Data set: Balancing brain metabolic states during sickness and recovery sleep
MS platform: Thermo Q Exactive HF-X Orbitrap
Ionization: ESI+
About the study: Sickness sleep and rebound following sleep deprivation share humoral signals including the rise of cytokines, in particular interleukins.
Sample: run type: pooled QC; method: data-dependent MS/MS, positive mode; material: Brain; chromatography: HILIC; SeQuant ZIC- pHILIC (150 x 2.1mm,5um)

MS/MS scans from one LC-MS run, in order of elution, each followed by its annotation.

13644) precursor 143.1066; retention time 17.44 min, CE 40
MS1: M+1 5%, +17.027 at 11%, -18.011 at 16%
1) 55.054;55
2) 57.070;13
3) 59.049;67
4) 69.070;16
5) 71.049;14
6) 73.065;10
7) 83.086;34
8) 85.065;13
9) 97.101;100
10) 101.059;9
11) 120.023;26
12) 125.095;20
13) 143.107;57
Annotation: Likely formula C8H14O2 ([M+H]+, ion C8H15O2+). (p = 0.72).
Assigned peaks: m/z 143.107 C8H15O2+ (precursor); m/z 125.095 C8H13O+ (H2O lost); m/z 101.059 C5H9O2+ (C3H6 lost); m/z 97.101 C7H13+ (CH2O2 lost); m/z 85.065 C5H9O+ (C3H6O lost); m/z 83.086 C6H11+ (C2H4O2 lost); m/z 73.065 C4H9O+ (C4H6O lost); m/z 71.049 C4H7O+ (C4H8O lost); m/z 69.070 C5H9+ (C3H6O2 lost); m/z 59.049 C3H7O+ (C5H8O lost); m/z 57.070 C4H9+ (C4H6O2 lost); m/z 55.054 C4H7+ (C4H8O2 lost)

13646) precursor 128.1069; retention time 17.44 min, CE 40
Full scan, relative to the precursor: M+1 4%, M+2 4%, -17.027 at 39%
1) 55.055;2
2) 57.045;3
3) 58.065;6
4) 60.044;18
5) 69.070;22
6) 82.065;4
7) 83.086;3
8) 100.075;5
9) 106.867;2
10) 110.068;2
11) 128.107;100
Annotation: Composition C7H14NO+; not identified further. (p = 1.00).
Assigned peaks: m/z 128.107 C7H14NO+ (precursor); m/z 100.075 C5H10NO+ (C2H4 lost); m/z 83.086 C6H11+ (CH3NO lost); m/z 82.065 C5H8N+ (C2H6O lost); m/z 69.070 C5H9+ (C2H5NO lost); m/z 60.044 C2H6NO+ (C5H8 lost); m/z 58.065 C3H8N+ (C4H6O lost); m/z 55.055 C4H7+ (C3H7NO lost)
Ranked candidates for C7H13NO [M+H]+: 0.17 N-cyclopentylacetamide, CC(=O)NC1CCCC1; 0.04 2,4,4-trimethyl-5,6-dihydro-1,3-oxazine, CC1=NC(C)(C)CCO1; 0.79 not listed

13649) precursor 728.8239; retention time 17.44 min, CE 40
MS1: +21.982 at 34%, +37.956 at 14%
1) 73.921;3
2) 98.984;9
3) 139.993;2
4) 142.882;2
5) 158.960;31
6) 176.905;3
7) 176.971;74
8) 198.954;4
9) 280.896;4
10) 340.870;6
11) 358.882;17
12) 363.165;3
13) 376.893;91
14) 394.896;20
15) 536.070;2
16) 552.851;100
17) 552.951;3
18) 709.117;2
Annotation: No confident match or formula.

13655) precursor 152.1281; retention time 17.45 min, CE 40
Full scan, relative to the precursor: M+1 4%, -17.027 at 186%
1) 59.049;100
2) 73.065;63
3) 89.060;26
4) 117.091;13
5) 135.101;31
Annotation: Likely formula C6H14O3 ([M+NH4]+, ion C6H18NO3+). (p = 0.97).
Assigned peaks: m/z 135.101 C6H15O3+ (NH3 lost); m/z 117.091 C6H13O2+ (H2O + NH3 lost); m/z 89.060 C4H9O2+ (C2H9NO lost); m/z 73.065 C4H9O+ (C2H9NO2 lost); m/z 59.049 C3H7O+ (C3H11NO2 lost)

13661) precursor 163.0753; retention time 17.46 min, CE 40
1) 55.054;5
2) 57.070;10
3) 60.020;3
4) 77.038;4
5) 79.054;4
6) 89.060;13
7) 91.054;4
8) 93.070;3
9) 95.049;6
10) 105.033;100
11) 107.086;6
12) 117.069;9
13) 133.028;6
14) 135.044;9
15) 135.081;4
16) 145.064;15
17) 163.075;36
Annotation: Composition C10H11O2+; not identified further. (p = 1.00).
Assigned peaks: m/z 163.075 C10H11O2+ (precursor); m/z 145.064 C10H9O+ (H2O lost); m/z 135.044 C8H7O2+ (C2H4 lost); m/z 133.028 C8H5O2+ (C2H6 lost); m/z 117.069 C9H9+ (CH2O2 lost); m/z 107.086 C8H11+ (C2O2 lost); m/z 105.033 C7H5O+ (C3H6O lost); m/z 95.049 C6H7O+ (C4H4O lost); m/z 91.054 C7H7+ (C3H4O2 lost); m/z 77.038 C6H5+ (C4H6O2 lost); m/z 55.054 C4H7+
Ranked candidates for C10H10O2 [M+H]+: 0.18 Benzoylacetone, CC(=O)CC(=O)c1ccccc1; 0.82 not listed

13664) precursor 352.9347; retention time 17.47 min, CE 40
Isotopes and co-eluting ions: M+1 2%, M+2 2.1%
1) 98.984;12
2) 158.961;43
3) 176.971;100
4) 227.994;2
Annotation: Unassigned.

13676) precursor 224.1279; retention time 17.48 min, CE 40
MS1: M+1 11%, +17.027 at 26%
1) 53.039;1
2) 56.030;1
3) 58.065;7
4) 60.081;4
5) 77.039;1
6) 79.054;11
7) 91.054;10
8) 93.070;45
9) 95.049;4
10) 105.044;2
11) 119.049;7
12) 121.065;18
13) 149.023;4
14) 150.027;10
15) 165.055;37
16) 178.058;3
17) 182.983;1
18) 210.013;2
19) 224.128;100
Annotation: Composition C12H18NO3+; not identified further. (p = 1.00).
Assigned peaks: m/z 224.128 C12H18NO3+ (precursor); m/z 165.055 C9H9O3+ (C3H9N lost); m/z 121.065 C8H9O+; m/z 119.049 C8H7O+; m/z 95.049 C6H7O+; m/z 93.070 C7H9+; m/z 91.054 C7H7+; m/z 79.054 C6H7+; m/z 60.081 C3H10N+; m/z 58.065 C3H8N+
Ranked candidates for C12H18NO3 [M]+: 0.10 tyrosine betaine, C[N+](C)(C)C(Cc1ccc(O)cc1)C(=O)O; 0.05 C[N+](C)(C)CC(OC(=O)O)c1ccccc1 (in silico); 0.85 not listed

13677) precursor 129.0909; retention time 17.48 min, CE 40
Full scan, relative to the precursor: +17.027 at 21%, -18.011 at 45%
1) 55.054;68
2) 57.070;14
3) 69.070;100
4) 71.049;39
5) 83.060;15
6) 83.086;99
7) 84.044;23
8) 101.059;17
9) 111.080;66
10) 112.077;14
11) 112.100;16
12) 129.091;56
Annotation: Likely formula C7H12O2 ([M+H]+, ion C7H13O2+). Class: Lactones. (p = 0.98).
Assigned peaks: m/z 129.091 C7H13O2+ (precursor); m/z 111.080 C7H11O+ (H2O lost); m/z 101.059 C5H9O2+ (C2H4 lost); m/z 83.086 C6H11+ (CH2O2 lost); m/z 71.049 C4H7O+ (C3H6O lost); m/z 69.070 C5H9+ (C2H4O2 lost); m/z 57.070 C4H9+ (C3H4O2 lost); m/z 55.054 C4H7+ (C3H6O2 lost)

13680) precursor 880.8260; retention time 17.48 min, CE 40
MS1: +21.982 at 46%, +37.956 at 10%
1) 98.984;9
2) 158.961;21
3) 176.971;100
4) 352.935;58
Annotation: No annotation.

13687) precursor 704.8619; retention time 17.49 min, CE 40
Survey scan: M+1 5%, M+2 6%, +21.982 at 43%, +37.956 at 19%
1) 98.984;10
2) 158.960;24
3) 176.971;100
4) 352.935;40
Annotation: Unassigned.

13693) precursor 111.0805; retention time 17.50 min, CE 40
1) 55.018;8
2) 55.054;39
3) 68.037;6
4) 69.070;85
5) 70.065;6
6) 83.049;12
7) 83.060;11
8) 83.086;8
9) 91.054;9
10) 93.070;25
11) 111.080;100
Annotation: Composition C7H11O+; not identified further. (p = 1.00).
Assigned peaks: m/z 111.080 C7H11O+ (precursor); m/z 93.070 C7H9+ (H2O lost); m/z 83.086 C6H11+ (CO lost); m/z 83.049 C5H7O+ (C2H4 lost); m/z 69.070 C5H9+ (C2H2O lost); m/z 55.054 C4H7+ (C3H4O lost); m/z 55.018 C3H3O+ (C4H8 lost)

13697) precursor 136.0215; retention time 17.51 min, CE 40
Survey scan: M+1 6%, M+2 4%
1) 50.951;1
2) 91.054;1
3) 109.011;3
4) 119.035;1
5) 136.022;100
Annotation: Composition C7H6NS+; not identified further. (p = 0.92).
Assigned peaks: m/z 136.022 C7H6NS+ (precursor); m/z 109.011 C6H5S+ (HCN lost)

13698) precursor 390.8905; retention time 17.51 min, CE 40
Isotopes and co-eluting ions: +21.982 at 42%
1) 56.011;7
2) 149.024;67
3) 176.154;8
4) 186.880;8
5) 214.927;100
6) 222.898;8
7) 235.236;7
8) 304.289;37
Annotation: No confident match or formula.

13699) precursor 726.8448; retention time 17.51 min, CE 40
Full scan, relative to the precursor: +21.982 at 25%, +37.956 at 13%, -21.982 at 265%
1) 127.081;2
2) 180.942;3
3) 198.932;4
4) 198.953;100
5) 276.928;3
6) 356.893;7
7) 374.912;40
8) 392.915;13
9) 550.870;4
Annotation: No annotation.

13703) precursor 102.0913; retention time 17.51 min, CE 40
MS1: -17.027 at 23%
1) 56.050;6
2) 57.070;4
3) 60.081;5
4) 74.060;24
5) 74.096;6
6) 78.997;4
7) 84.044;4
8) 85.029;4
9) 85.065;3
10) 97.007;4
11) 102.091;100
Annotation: Composition C5H12NO+; not identified further. (p = 1.00).
Assigned peaks: m/z 102.091 C5H12NO+ (precursor); m/z 85.065 C5H9O+ (NH3 lost); m/z 74.096 C4H12N+ (CO lost); m/z 74.060 C3H8NO+ (C2H4 lost); m/z 60.081 C3H10N+ (C2H2O lost); m/z 57.070 C4H9+ (CH3NO lost); m/z 56.050 C3H6N+ (C2H6O lost)

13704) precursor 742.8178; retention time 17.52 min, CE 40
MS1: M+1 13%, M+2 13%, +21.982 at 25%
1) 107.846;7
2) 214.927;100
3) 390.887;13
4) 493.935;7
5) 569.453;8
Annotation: Unknown.

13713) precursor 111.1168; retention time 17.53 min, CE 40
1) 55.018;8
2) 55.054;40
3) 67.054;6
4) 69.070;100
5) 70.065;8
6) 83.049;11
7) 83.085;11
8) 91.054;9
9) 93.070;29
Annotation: Composition C8H15+; not identified further. (p = 1.00).
Assigned peaks: m/z 83.085 C6H11+ (C2H4 lost); m/z 69.070 C5H9+ (C3H6 lost); m/z 67.054 C5H7+ (C3H8 lost); m/z 55.054 C4H7+ (C4H8 lost)

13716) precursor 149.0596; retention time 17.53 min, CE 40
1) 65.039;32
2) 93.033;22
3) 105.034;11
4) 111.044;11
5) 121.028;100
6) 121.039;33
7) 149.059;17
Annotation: Composition C9H9O2+; not identified further. (p = 1.00).
Assigned peaks: m/z 149.059 C9H9O2+ (precursor); m/z 121.028 C7H5O2+ (C2H4 lost); m/z 111.044 C6H7O2+ (C3H2 lost); m/z 105.034 C7H5O+ (C2H4O lost); m/z 93.033 C6H5O+ (C3H4O lost); m/z 65.039 C5H5+ (C4H4O2 lost)
Ranked candidates for C9H10O3 [M+H-H2O]+: 0.20 Ethyl salicylate, CCOC(=O)c1ccccc1O; 0.03 2-Ethoxybenzoic acid, CCOc1ccccc1C(=O)O; 0.77 not listed

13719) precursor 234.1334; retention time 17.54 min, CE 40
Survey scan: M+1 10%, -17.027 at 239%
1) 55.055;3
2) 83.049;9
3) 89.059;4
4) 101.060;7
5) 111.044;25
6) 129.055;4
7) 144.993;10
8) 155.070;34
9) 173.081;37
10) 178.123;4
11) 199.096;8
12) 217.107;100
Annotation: Composition C10H20NO5+; not identified further. (p = 1.00).
Assigned peaks: m/z 217.107 C10H17O5+ (NH3 lost); m/z 199.096 C10H15O4+ (H2O + NH3 lost); m/z 173.081 C8H13O4+ (C2H7NO lost); m/z 155.070 C8H11O3+ (C2H9NO2 lost); m/z 111.044 C6H7O2+; m/z 101.060 C5H9O2+; m/z 83.049 C5H7O+

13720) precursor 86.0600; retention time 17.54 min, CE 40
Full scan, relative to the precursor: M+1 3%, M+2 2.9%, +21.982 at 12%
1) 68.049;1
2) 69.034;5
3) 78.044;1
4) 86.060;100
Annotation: Composition C4H8NO+; not identified further. (p = 0.99).
Assigned peaks: m/z 86.060 C4H8NO+ (precursor); m/z 69.034 C4H5O+ (NH3 lost); m/z 68.049 C4H6N+ (H2O lost)
Ranked candidates for C4H7NO [M+H]+: 0.14 crotonoamide, CC=CC(N)=O; 0.07 Methacrylamide, C=C(C)C(N)=O; 0.05 cyclopropanecarboxamide, NC(=O)C1CC1; 0.74 not listed

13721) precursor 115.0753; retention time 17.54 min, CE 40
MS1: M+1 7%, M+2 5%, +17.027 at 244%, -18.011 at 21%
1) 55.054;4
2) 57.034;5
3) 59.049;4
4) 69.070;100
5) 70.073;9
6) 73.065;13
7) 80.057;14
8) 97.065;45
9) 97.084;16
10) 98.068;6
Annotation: Likely formula C6H10O2 ([M+H]+, ion C6H11O2+). Class: Lactones. (p = 1.00).
Assigned peaks: m/z 97.065 C6H9O+ (H2O lost); m/z 73.065 C4H9O+ (C2H2O lost); m/z 69.070 C5H9+ (CH2O2 lost); m/z 57.034 C3H5O+ (C3H6O lost)
Ranked candidates for C6H10O2 [M+H]+: 0.26 Caprolactone, O=C1CCCCCO1; 0.04 Hexane-2,5-dione, CC(=O)CCC(C)=O; 0.04 Gamma-Caprolactone, CCC1CCC(=O)O1; 0.04 3,4-hexanedione, CCC(=O)C(=O)CC; 0.62 not listed

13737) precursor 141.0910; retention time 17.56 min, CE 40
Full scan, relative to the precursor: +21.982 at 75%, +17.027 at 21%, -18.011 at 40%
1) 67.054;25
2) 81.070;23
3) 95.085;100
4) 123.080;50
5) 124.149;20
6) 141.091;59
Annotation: Likely formula C8H12O2 ([M+H]+, ion C8H13O2+). (p = 0.89).
Assigned peaks: m/z 141.091 C8H13O2+ (precursor); m/z 123.080 C8H11O+ (H2O lost); m/z 95.085 C7H11+ (CH2O2 lost); m/z 81.070 C6H9+ (C2H4O2 lost); m/z 67.054 C5H7+ (C3H6O2 lost)

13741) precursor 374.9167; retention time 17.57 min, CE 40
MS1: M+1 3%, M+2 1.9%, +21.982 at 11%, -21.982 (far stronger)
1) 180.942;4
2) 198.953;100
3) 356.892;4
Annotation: Unassigned.

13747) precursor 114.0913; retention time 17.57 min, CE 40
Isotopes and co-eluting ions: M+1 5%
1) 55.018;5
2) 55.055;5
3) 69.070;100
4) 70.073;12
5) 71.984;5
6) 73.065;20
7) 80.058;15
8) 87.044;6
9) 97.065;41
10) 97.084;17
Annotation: Composition C6H12NO+; not identified further. (p = 1.00).
Assigned peaks: m/z 97.065 C6H9O+ (NH3 lost); m/z 73.065 C4H9O+ (C2H3N lost); m/z 69.070 C5H9+ (CH3NO lost); m/z 55.055 C4H7+ (C2H5NO lost); m/z 55.018 C3H3O+ (C3H9N lost)

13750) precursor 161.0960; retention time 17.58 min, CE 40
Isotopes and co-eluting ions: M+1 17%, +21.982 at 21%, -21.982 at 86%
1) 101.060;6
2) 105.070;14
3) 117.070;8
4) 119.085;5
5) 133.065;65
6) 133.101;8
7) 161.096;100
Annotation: Composition C11H13O+; not identified further. Possibly formed in the source. (p = 1.00).
Assigned peaks: m/z 161.096 C11H13O+ (precursor); m/z 133.101 C10H13+ (CO lost); m/z 133.065 C9H9O+ (C2H4 lost); m/z 119.085 C9H11+ (C2H2O lost); m/z 117.070 C9H9+ (C2H4O lost); m/z 105.070 C8H9+ (C3H4O lost)
